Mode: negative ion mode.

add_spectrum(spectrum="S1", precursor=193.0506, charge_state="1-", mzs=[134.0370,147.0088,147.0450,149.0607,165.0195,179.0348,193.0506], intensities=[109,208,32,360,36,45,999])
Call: Composition C10H9O4-; not identified further.
Fragment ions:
- m/z 193.0506 C10H9O4- (precursor)
- m/z 179.0348 C9H7O4- (loss of CH2)
- m/z 165.0195 C8H5O4- (loss of C2H4)
- m/z 149.0607 C9H9O2- (loss of CO2)
- m/z 147.0450 C9H7O2- (loss of CH2O2)
- m/z 134.0370 C8H6O2-•
